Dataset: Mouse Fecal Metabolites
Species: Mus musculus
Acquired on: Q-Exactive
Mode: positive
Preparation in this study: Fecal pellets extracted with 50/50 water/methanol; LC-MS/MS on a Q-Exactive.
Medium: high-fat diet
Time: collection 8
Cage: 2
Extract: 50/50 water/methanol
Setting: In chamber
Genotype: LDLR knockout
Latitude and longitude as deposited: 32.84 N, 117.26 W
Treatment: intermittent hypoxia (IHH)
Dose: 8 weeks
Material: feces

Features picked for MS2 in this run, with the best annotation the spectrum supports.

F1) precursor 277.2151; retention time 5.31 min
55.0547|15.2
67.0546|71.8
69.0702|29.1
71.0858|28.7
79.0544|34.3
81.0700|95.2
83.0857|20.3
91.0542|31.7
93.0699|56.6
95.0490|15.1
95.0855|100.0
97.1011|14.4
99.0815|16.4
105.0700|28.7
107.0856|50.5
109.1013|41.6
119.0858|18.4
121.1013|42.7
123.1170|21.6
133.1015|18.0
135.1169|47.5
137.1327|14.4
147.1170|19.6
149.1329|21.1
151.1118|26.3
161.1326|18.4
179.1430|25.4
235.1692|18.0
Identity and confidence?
Unassigned.

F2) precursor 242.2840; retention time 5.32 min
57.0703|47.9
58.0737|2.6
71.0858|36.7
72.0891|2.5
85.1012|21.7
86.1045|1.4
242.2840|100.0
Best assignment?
The ion is C16H36N+.

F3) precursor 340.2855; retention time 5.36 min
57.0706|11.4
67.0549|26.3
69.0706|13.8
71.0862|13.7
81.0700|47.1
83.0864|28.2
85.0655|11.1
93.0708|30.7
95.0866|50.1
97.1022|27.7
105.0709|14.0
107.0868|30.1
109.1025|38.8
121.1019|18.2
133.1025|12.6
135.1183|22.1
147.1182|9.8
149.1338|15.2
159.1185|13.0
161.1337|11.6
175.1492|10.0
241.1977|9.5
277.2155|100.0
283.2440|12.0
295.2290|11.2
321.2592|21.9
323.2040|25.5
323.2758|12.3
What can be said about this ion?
The ion is C20H38NO3+.

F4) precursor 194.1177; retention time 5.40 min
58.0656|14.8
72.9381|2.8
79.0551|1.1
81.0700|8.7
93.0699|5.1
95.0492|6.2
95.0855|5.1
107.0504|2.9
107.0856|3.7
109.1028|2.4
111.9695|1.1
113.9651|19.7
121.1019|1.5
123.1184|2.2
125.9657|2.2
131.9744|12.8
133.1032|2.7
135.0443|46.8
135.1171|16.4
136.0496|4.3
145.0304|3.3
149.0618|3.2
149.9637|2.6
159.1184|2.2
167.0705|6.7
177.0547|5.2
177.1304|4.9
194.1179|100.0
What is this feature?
The ion is C11H16NO2+.
Possible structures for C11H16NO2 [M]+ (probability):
  (4-carboxyphenyl)methyl-trimethylazanium, C[N+](C)(C)Cc1ccc(C(=O)O)cc1, p=30%
  not listed, p=70%

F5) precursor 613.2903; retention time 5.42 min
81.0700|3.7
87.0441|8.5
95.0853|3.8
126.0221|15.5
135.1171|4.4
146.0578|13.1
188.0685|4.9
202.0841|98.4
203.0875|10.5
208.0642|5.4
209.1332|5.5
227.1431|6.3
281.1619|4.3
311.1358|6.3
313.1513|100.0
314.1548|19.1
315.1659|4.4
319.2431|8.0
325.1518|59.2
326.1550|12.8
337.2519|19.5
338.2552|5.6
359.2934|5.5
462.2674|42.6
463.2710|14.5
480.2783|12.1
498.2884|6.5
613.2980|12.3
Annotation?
No confident match or formula.

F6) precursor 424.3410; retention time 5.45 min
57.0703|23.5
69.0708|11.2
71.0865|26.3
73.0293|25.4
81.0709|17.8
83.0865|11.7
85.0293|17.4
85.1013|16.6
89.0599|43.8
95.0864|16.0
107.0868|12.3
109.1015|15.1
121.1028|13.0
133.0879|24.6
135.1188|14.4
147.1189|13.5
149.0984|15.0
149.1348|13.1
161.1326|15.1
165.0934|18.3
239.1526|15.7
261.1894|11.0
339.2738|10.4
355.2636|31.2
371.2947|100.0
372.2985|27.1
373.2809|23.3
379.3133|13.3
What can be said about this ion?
The ion is C25H46NO4+.

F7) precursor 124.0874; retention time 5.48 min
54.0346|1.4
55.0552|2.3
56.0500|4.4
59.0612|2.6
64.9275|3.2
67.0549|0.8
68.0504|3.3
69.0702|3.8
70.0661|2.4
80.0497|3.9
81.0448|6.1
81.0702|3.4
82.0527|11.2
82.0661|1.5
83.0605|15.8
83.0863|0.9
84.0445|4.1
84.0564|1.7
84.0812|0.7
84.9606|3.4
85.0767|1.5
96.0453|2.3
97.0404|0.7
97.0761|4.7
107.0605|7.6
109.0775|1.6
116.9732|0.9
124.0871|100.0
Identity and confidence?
The ion is C6H10N3+.

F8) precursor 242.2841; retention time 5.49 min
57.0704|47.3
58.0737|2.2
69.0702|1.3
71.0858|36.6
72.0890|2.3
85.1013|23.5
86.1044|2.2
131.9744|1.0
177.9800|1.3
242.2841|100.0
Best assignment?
The ion is C16H36N+.

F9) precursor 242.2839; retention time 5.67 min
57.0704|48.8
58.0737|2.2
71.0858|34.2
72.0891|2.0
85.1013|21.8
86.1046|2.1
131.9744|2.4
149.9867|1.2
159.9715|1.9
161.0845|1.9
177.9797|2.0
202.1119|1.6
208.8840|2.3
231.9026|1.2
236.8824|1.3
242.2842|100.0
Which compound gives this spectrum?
The ion is C16H36N+. Class: Organonitrogen compounds.

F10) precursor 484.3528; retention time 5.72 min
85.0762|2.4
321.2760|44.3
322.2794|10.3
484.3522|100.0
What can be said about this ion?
Unassigned.

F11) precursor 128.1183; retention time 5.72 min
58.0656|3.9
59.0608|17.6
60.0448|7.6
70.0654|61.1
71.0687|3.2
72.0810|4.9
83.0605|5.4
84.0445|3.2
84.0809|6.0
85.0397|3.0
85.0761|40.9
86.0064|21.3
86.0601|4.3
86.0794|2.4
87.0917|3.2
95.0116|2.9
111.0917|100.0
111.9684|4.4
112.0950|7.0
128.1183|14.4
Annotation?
The ion is C6H14N3+.
Possible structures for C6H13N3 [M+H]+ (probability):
  2-(2-methyl-4,5-dihydroimidazol-1-yl)ethanamine, CC1=NCCN1CCN, p=10%
  not listed, p=90%

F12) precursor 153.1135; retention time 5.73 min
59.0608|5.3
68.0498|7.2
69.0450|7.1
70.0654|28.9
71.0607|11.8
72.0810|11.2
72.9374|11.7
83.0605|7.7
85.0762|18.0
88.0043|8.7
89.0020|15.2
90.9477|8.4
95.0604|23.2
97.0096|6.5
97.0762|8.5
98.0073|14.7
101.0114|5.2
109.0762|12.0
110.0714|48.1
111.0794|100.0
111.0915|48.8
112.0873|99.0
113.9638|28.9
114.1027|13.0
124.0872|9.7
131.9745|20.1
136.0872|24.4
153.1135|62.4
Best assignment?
The ion is C7H13N4+.

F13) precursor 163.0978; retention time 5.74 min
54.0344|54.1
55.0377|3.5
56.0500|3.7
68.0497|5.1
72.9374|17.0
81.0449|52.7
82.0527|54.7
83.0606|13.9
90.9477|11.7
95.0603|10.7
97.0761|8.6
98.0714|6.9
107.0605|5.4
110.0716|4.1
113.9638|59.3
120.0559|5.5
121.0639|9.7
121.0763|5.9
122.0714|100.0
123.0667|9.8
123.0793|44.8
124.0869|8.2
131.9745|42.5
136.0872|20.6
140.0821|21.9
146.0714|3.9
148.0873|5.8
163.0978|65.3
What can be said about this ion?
The ion is C8H11N4+.

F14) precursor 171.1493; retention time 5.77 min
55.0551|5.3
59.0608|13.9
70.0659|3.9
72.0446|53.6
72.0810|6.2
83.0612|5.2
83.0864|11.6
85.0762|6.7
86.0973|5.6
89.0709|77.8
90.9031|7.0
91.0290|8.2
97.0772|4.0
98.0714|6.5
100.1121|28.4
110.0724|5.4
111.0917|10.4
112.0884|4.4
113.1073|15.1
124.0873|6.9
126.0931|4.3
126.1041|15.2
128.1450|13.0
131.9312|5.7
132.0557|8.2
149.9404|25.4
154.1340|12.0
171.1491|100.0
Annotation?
C9H19N2O+; most likely C9H18N2O as [M+H]+. No structure assigned.

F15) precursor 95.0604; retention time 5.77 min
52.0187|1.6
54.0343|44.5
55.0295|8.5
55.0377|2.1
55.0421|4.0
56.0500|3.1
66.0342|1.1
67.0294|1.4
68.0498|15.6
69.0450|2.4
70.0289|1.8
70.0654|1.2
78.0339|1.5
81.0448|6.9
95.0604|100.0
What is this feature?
The ion is C5H7N2+.

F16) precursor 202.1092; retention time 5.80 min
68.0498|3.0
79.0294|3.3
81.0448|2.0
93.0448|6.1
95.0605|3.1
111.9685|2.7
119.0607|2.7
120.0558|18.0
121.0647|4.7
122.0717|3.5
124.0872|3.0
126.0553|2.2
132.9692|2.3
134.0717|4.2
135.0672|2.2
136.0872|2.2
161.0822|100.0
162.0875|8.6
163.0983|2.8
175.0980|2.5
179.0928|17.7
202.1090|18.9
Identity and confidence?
The ion is C10H12N5+.

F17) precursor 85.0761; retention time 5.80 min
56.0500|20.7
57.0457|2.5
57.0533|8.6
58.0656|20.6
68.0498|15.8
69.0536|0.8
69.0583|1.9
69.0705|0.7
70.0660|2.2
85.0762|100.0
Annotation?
The ion is C4H9N2+.

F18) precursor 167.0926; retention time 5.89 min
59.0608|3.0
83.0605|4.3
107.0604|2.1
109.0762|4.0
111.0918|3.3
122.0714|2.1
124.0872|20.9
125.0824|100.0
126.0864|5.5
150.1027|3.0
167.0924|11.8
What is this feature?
C7H11N4O+; most likely C7H10N4O as [M+H]+. No structure assigned.
Possible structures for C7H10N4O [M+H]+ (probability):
  CC(=O)Nc1nc(C)nc(C)n1 (in silico), p=6%
  CC(=O)Nc1nnc(C)c(C)n1 (in silico), p=5%
  N-[6-(methylamino)pyrimidin-4-yl]acetamide, CNc1cc(NC(C)=O)ncn1, p=4%
  not listed, p=85%

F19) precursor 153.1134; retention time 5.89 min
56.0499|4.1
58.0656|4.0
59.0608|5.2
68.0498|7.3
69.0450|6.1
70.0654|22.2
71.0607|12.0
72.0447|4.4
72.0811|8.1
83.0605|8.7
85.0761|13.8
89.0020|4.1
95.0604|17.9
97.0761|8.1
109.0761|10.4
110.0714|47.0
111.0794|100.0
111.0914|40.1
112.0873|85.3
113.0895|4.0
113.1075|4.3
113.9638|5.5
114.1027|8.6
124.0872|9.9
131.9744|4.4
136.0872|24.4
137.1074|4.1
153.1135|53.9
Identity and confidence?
The ion is C7H13N4+.

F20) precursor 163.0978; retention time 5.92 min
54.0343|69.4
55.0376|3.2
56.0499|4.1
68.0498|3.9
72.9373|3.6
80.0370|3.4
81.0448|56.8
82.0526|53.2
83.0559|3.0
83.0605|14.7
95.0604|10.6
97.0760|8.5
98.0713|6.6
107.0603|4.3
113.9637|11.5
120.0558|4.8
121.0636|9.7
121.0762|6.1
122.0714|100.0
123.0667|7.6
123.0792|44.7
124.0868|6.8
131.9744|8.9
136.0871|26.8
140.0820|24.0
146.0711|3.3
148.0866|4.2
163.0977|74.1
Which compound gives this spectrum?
The ion is C8H11N4+.

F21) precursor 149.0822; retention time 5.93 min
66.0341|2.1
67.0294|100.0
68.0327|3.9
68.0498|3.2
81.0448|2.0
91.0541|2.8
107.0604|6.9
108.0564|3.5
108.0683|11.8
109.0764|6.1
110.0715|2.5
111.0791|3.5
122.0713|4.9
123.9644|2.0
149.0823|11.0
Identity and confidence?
The ion is C7H9N4+.
Possible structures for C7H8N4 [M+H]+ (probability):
  (2,6-dimethylpyrimidin-4-yl)cyanamide, Cc1cc(NC#N)nc(C)n1, p=38%
  (4,6-Dimethylpyrimidin-2-yl)cyanamide, Cc1cc(C)nc(NC#N)n1, p=12%
  5,7-dimethyl-[1,2,4]triazolo[1,5-a]pyrimidine, Cc1cc(C)n2ncnc2n1, p=9%
  not listed, p=41%

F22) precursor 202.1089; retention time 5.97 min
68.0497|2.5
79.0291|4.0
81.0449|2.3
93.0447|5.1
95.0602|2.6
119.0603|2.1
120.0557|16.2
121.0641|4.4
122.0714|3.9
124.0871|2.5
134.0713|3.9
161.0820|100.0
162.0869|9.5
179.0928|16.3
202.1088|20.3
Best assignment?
The ion is C10H12N5+.
